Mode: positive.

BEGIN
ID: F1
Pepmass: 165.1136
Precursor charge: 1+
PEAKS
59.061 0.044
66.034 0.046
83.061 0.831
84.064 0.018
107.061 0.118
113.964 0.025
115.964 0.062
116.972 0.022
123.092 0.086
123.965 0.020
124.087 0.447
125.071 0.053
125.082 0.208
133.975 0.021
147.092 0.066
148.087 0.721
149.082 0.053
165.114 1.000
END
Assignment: Composition C8H13N4+; not identified further. Confidence 1.00. RT 706 s.
Peaks:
59.061 C2H7N2+
66.034 C4H4N+ loss of C4H9N3
83.061 C4H7N2+ loss of C4H6N2
107.061 C6H7N2+ loss of C2H6N2
123.092 C7H11N2+ loss of CH2N2
124.087 C6H10N3+ loss of C2H3N
125.082 C5H9N4+ loss of C3H4
148.087 C8H10N3+ loss of NH3
149.082 C7H9N4+ loss of CH4
165.114 C8H13N4+ (precursor)

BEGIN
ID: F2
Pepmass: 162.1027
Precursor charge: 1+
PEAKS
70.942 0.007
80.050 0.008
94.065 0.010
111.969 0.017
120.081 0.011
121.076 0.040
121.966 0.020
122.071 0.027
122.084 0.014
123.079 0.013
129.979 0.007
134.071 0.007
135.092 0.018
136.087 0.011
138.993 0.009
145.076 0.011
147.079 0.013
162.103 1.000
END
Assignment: Composition C9H12N3+; not identified further. Confidence 1.00. RT 707 s.
Peaks:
80.050 C5H6N+ loss of C4H6N2
94.065 C6H8N+ loss of C3H4N2
120.081 C8H10N+ loss of CH2N2
121.076 C7H9N2+ loss of C2H3N
122.071 C6H8N3+ loss of C3H4
122.084 C7H10N2+•
123.079 C6H9N3+•
134.071 C7H8N3+ loss of C2H4
135.092 C8H11N2+ loss of HCN
136.087 C7H10N3+ loss of C2H2
145.076 C9H9N2+ loss of NH3
147.079 C8H9N3+•
162.103 C9H12N3+ (precursor)

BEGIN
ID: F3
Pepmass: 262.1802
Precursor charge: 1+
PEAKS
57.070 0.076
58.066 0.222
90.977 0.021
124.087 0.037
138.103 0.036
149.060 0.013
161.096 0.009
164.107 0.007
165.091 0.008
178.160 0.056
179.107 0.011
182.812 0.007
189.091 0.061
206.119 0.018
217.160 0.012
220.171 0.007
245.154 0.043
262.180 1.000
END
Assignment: Composition C16H24NO2+; not identified further. Confidence 1.00. RT 707 s.
Peaks:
57.070 C4H9+
58.066 C3H8N+
149.060 C9H9O2+
161.096 C11H13O+
178.160 C12H20N+ loss of C4H4O2
179.107 C11H15O2+ loss of C5H9N
189.091 C12H13O2+ loss of C4H11N
217.160 C15H21O+ loss of CH3NO
245.154 C16H21O2+ loss of NH3
262.180 C16H24NO2+ (precursor)

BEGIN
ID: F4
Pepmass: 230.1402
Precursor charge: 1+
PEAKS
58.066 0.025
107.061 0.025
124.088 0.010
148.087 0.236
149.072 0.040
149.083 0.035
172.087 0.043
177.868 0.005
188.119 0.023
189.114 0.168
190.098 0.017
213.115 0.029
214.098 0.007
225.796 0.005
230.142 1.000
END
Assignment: Composition C12H16N5+; not identified further. Confidence 1.00. RT 707 s.
Peaks:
58.066 C3H8N+
107.061 C6H7N2+
124.088 C6H10N3+
148.087 C8H10N3+ loss of C4H6N2
149.083 C7H9N4+ loss of C5H7N
172.087 C10H10N3+ loss of C2H6N2
188.119 C11H14N3+ loss of CH2N2
189.114 C10H13N4+ loss of C2H3N
230.142 C12H16N5+ (precursor)

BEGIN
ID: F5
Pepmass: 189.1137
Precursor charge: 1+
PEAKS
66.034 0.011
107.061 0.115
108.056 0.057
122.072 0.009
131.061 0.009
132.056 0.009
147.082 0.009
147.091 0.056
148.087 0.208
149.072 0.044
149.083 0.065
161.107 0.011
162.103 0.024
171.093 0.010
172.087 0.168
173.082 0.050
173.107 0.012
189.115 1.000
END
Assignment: Composition C10H13N4+; not identified further. Possibly formed in the source. Confidence 1.00. RT 708 s.
Peaks:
66.034 C4H4N+
107.061 C6H7N2+ loss of C4H6N2
108.056 C5H6N3+ loss of C5H7N
122.072 C6H8N3+ loss of C4H5N
131.061 C8H7N2+ loss of C2H6N2
132.056 C7H6N3+ loss of C3H7N
147.091 C9H11N2+ loss of CH2N2
148.087 C8H10N3+ loss of C2H3N
149.083 C7H9N4+ loss of C3H4
162.103 C9H12N3+ loss of HCN
172.087 C10H10N3+ loss of NH3
173.082 C9H9N4+ loss of CH4
189.115 C10H13N4+ (precursor)

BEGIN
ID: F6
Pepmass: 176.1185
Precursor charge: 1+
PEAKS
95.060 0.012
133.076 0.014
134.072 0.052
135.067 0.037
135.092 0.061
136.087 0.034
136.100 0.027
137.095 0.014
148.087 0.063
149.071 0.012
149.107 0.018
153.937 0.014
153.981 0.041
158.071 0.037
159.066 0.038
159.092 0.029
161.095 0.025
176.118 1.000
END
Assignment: Composition C10H14N3+; not identified further. Confidence 0.98. RT 708 s.
Peaks:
95.060 C5H7N2+ loss of C5H7N
133.076 C8H9N2+ loss of C2H5N
134.072 C7H8N3+ loss of C3H6
135.092 C8H11N2+ loss of C2H3N
136.087 C7H10N3+ loss of C3H4
136.100 C8H12N2+•
148.087 C8H10N3+ loss of C2H4
149.107 C9H13N2+ loss of HCN
159.092 C10H11N2+ loss of NH3
161.095 C9H11N3+•
176.118 C10H14N3+ (precursor)

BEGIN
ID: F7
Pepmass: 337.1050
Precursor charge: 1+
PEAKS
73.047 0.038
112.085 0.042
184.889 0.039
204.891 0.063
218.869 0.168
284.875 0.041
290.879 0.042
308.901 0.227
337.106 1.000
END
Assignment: Not annotated. RT 711 s.

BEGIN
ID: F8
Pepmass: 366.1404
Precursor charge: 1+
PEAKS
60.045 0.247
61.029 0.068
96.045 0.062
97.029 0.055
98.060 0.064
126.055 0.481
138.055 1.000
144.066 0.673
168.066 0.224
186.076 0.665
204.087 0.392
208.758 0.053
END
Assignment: Composition C14H24NO10+; not identified further. Likely class: Organooxygen compounds. Confidence 1.00. RT 712 s.
Peaks:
60.045 C2H6NO+
61.029 C2H5O2+
96.045 C5H6NO+
97.029 C5H5O2+
98.060 C5H8NO+
126.055 C6H8NO2+
138.055 C7H8NO2+
144.066 C6H10NO3+
168.066 C8H10NO3+
186.076 C8H12NO4+
204.087 C8H14NO5+

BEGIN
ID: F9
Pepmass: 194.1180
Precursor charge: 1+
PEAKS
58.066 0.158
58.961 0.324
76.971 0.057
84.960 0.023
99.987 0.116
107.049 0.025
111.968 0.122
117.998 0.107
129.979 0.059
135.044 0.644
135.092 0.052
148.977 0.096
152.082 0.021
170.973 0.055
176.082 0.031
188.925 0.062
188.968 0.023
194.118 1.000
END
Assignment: Composition C11H16NO2+; not identified further. Confidence 0.92. RT 713 s.
Peaks:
58.066 C3H8N+
135.044 C8H7O2+ loss of C3H9N
194.118 C11H16NO2+ (precursor)
Candidates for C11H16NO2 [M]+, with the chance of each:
(4-carboxyphenyl)methyl-trimethylazanium, C[N+](C)(C)Cc1ccc(C(=O)O)cc1, p=39%
(3-carboxyphenyl)methyl-trimethylazanium, C[N+](C)(C)Cc1cccc(C(=O)O)c1, p=25%
none of these, p=36%

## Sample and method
Organism or sample type: Mus musculus
Acquired on: Q Exactive
Material: duodenum
Extract: methanol-water (1:1)
Method: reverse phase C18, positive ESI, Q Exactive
Title: ABX 3D Mouse Plates 1-16
